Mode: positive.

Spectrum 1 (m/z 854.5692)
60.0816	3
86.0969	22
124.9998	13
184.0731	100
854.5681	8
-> [M+H]+ of PC 42:10, C50H80NO8P (rule-based lipid annotation). Retention 645 s.
Assigned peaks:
854.5681 = C50H81NO8P+ (precursor)
184.0731 = C5H15NO4P+
124.9998 = C2H6O4P+
86.0969 = C5H12N+

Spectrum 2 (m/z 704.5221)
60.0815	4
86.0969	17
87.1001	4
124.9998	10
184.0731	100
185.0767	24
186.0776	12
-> [M+H]+ of PC 30:1, C38H74NO8P (rule-based lipid annotation). Only the total of carbons and double bonds is known. Retention 659 s.
Assigned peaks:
184.0731 = C5H15NO4P+
124.9998 = C2H6O4P+
86.0969 = C5H12N+
60.0815 = C3H10N+

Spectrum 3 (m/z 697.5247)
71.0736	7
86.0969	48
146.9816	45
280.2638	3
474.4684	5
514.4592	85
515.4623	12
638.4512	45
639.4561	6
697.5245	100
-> Lipid SM 32:1;O2 (C37H75N2O6P, [M+Na]+); chains and positions are not fixed. (p = 0.99). Retention 643 s.
Assigned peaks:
697.5245 = C37H75N2NaO6P+ (precursor)
514.4592 = C32H61NNaO2+
474.4684 = C32H60NO+
146.9816 = C2H5NaO4P+
86.0969 = C5H12N+

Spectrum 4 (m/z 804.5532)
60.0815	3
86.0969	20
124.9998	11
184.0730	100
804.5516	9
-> PC 38:7, C46H78NO8P, [M+H]+; phosphatidylcholine by its class-specific fragments. Retention 654 s.
Assigned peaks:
804.5516 = C46H79NO8P+ (precursor)
184.0730 = C5H15NO4P+
124.9998 = C2H6O4P+
86.0969 = C5H12N+

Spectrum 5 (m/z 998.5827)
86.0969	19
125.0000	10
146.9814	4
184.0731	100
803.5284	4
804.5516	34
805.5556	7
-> Unknown. Retention 648 s.

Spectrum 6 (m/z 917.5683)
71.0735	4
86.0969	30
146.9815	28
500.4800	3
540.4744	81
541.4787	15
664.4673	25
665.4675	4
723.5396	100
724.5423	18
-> Not annotated. Retention 672 s.

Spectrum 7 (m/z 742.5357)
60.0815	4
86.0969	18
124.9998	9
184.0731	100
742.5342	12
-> Ion formula C41H77NO8P+; adduct and structure open. Class: Glycerophospholipids. (p = 1.00). Retention 669 s.
Assigned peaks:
742.5342 = C41H77NO8P+ (precursor)
184.0731 = C5H15NO4P+
124.9998 = C2H6O4P+
86.0969 = C5H12N+

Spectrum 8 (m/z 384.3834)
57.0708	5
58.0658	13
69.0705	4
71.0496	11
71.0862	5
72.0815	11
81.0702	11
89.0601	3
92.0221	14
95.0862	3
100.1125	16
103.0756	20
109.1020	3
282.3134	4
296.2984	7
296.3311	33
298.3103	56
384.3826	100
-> Ion formula C24H50NO2+; adduct and structure open. (p = 0.93). Retention 640 s.
Assigned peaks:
384.3826 = C24H50NO2+ (precursor)
298.3103 = C19H40NO+ loss of C5H10O
296.3311 = C20H42N+ loss of C4H8O2
109.1020 = C8H13+
103.0756 = C5H11O2+
100.1125 = C6H14N+
95.0862 = C7H11+
81.0702 = C6H9+
72.0815 = C4H10N+
71.0862 = C5H11+
71.0496 = C4H7O+
69.0705 = C5H9+
58.0658 = C3H8N+
57.0708 = C4H9+

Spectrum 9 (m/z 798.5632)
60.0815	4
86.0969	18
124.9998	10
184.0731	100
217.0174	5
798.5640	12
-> Lipid PC 36:4;O (C44H80NO9P, [M+H]+); chains and positions are not fixed. (p = 0.97). Retention 662 s.
Assigned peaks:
798.5640 = C44H81NO9P+ (precursor)
184.0731 = C5H15NO4P+
124.9998 = C2H6O4P+
86.0969 = C5H12N+

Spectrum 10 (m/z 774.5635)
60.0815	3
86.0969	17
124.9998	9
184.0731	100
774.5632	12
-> Ion formula C42H81NO9P+; adduct and structure open. Class: Glycerophospholipids. (p = 0.95). Retention 686 s.
Assigned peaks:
774.5632 = C42H81NO9P+ (precursor)
184.0731 = C5H15NO4P+
124.9998 = C2H6O4P+
86.0969 = C5H12N+

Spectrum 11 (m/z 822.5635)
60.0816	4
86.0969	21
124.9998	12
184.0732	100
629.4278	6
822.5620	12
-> C46H81NO9P+; most likely C46H80NO9P as [M+H]+. No structure assigned. Class: Glycerophospholipids. (p = 0.91). Retention 623 s.
Assigned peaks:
822.5620 = C46H81NO9P+ (precursor)
184.0732 = C5H15NO4P+
124.9998 = C2H6O4P+
86.0969 = C5H12N+

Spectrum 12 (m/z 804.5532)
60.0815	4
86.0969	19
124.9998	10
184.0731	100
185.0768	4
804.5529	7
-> phosphatidylcholine; PC 38:7; C46H78NO8P; [M+H]+. Sum composition; the individual chains are not resolved. Retention 608 s.
Assigned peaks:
804.5529 = C46H79NO8P+ (precursor)
184.0731 = C5H15NO4P+
124.9998 = C2H6O4P+
86.0969 = C5H12N+

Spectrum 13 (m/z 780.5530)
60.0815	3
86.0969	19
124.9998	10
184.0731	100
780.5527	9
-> PC 36:5, C44H78NO8P, [M+H]+; phosphatidylcholine by its class-specific fragments. Sum composition; the individual chains are not resolved. Retention 641 s.
Assigned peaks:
780.5527 = C44H79NO8P+ (precursor)
184.0731 = C5H15NO4P+
124.9998 = C2H6O4P+
86.0969 = C5H12N+

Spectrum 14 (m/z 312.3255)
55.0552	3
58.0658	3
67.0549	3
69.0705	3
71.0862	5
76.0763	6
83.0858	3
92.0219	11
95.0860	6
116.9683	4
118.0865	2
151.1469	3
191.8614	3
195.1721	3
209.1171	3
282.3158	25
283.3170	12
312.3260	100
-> Ion formula C20H42NO+; adduct and structure open. (p = 0.93). Retention 641 s.
Assigned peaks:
312.3260 = C20H42NO+ (precursor)
282.3158 = C19H40N+ loss of CH2O
95.0860 = C7H11+
83.0858 = C6H11+
76.0763 = C3H10NO+
71.0862 = C5H11+
69.0705 = C5H9+
67.0549 = C5H7+
58.0658 = C3H8N+
55.0552 = C4H7+

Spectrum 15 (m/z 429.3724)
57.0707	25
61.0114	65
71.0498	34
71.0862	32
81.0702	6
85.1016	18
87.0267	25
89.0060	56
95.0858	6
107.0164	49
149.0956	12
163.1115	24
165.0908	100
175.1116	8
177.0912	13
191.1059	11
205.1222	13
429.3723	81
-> Ion formula C29H49O2+; adduct and structure open. (p = 0.96). Retention 638 s.
Assigned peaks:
429.3723 = C29H49O2+ (precursor)
205.1222 = C13H17O2+
177.0912 = C11H13O2+
175.1116 = C12H15O+
165.0908 = C10H13O2+
163.1115 = C11H15O+
149.0956 = C10H13O+
95.0858 = C7H11+
85.1016 = C6H13+
81.0702 = C6H9+
71.0862 = C5H11+
71.0498 = C4H7O+
57.0707 = C4H9+

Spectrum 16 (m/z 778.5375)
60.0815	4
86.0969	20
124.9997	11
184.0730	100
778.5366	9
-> [M+H]+ of PC 36:6, C44H76NO8P (rule-based lipid annotation). Retention 633 s.
Assigned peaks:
778.5366 = C44H77NO8P+ (precursor)
184.0730 = C5H15NO4P+
124.9997 = C2H6O4P+
86.0969 = C5H12N+

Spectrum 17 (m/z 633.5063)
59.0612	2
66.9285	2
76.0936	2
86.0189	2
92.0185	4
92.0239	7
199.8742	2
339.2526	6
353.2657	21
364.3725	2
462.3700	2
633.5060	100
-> Not annotated. Retention 614 s.

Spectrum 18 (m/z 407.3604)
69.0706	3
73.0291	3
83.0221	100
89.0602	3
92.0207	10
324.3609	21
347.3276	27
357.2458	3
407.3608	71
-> Not annotated. Retention 653 s.

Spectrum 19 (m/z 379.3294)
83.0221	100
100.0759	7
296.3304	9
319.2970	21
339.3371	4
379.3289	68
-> Unassigned. Retention 609 s.

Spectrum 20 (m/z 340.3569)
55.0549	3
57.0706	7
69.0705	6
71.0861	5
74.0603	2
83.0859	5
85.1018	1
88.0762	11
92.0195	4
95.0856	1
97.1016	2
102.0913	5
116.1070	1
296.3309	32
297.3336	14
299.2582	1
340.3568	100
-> Ion formula C22H46NO+; adduct and structure open. (p = 1.00). Retention 667 s.
Assigned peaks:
340.3568 = C22H46NO+ (precursor)
296.3309 = C20H42N+ loss of C2H4O
102.0913 = C5H12NO+
97.1016 = C7H13+
88.0762 = C4H10NO+
83.0859 = C6H11+
74.0603 = C3H8NO+
71.0861 = C5H11+
69.0705 = C5H9+
57.0706 = C4H9+
55.0549 = C4H7+
Possible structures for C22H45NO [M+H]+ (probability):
N-icosylacetamide, CCCCCCCCCCCCCCCCCCCCNC(C)=O (0.07)
4-octadecylmorpholine, CCCCCCCCCCCCCCCCCCN1CCOCC1 (0.05)
none of these (0.88)

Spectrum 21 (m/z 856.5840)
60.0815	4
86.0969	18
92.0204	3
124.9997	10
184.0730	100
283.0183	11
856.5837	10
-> Fragments are those of a phosphatidylcholine. Mass fits PC 42:9, C50H82NO8P, as [M+H]+. Retention 692 s.
Assigned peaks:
856.5837 = C50H83NO8P+ (precursor)
184.0730 = C5H15NO4P+
124.9997 = C2H6O4P+
86.0969 = C5H12N+
60.0815 = C3H10N+

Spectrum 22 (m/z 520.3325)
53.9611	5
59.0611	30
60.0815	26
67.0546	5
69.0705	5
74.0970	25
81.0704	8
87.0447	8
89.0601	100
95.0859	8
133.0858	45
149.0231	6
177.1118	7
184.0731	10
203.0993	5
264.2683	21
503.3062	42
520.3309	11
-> Ion formula C22H50NO12+; adduct and structure open. Class: Organooxygen compounds. (p = 0.95). Retention 631 s.
Assigned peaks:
520.3309 = C22H50NO12+ (precursor)
503.3062 = C22H47O12+ loss of NH3
264.2683 = C18H34N+
177.1118 = C8H17O4+
149.0231 = C8H5O3+
133.0858 = C6H13O3+
95.0859 = C7H11+
89.0601 = C4H9O2+
87.0447 = C4H7O2+
81.0704 = C6H9+
69.0705 = C5H9+
67.0546 = C5H7+

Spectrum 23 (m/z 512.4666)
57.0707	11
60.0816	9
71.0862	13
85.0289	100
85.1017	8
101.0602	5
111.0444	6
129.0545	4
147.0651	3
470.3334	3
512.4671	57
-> Ion formula C31H62NO4+; adduct and structure open. Class: Fatty Acyls. (p = 0.98). Retention 614 s.
Assigned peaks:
512.4671 = C31H62NO4+ (precursor)
129.0545 = C6H9O3+
111.0444 = C6H7O2+
101.0602 = C5H9O2+
85.1017 = C6H13+
85.0289 = C4H5O2+
71.0862 = C5H11+
60.0816 = C3H10N+
57.0707 = C4H9+

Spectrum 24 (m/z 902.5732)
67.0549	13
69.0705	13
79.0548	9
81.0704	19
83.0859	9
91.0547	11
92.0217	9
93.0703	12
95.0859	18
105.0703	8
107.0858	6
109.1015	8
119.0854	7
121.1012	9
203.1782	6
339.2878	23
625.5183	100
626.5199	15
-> [M+NH4]+ of PI 38:5, C47H81O13P (rule-based lipid annotation). Retention 676 s.
Assigned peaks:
625.5183 = C34H74O7P+
121.1012 = C9H13+
119.0854 = C9H11+
109.1015 = C8H13+
107.0858 = C8H11+
105.0703 = C8H9+
95.0859 = C7H11+
93.0703 = C7H9+
91.0547 = C7H7+
83.0859 = C6H11+
81.0704 = C6H9+
79.0548 = C6H7+
69.0705 = C5H9+
67.0549 = C5H7+

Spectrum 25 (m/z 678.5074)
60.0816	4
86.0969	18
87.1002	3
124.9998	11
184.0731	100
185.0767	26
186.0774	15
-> Level 3: PC 28:0 | C36H72NO8P | [M+H]+. Retention 654 s.
Assigned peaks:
184.0731 = C5H15NO4P+
124.9998 = C2H6O4P+
86.0969 = C5H12N+

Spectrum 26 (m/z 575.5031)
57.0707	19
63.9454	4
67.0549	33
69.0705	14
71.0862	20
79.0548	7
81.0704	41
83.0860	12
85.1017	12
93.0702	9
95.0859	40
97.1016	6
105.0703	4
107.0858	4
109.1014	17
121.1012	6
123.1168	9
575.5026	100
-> Ion formula C37H67O4+; adduct and structure open. Class: Glycerolipids. (p = 1.00). Retention 690 s.
Assigned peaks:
575.5026 = C37H67O4+ (precursor)
123.1168 = C9H15+
121.1012 = C9H13+
109.1014 = C8H13+
107.0858 = C8H11+
105.0703 = C8H9+
97.1016 = C7H13+
95.0859 = C7H11+
93.0702 = C7H9+
85.1017 = C6H13+
83.0860 = C6H11+
81.0704 = C6H9+
79.0548 = C6H7+
71.0862 = C5H11+
69.0705 = C5H9+
67.0549 = C5H7+
57.0707 = C4H9+

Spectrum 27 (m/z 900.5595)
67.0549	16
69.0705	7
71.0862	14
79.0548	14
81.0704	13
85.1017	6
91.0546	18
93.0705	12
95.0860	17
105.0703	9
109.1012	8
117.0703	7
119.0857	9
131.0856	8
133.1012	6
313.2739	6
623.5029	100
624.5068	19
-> Lipid: PI 38:6 (C47H79O13P, [M+NH4]+). Retention 629 s.
Assigned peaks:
313.2739 = C19H37O3+
133.1012 = C10H13+
131.0856 = C10H11+
119.0857 = C9H11+
117.0703 = C9H9+
109.1012 = C8H13+
105.0703 = C8H9+
95.0860 = C7H11+
93.0705 = C7H9+
91.0546 = C7H7+
85.1017 = C6H13+
81.0704 = C6H9+
79.0548 = C6H7+
71.0862 = C5H11+
69.0705 = C5H9+
67.0549 = C5H7+

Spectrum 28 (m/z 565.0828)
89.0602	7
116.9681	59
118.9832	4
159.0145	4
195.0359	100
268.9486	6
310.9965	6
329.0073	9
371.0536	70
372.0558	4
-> No annotation. Retention 687 s.

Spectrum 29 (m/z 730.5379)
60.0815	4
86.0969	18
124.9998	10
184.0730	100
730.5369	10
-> PC 32:2, C40H76NO8P, [M+H]+; phosphatidylcholine by its class-specific fragments. Only the total of carbons and double bonds is known. Retention 688 s.
Assigned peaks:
730.5369 = C40H77NO8P+ (precursor)
184.0730 = C5H15NO4P+
124.9998 = C2H6O4P+
86.0969 = C5H12N+

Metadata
Organism or sample type: Homo sapiens
MS platform: Q-Exactive MS
Study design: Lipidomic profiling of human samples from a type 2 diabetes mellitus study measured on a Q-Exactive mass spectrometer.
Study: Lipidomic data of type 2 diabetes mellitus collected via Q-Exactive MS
Keywords: metabolomics
Accession: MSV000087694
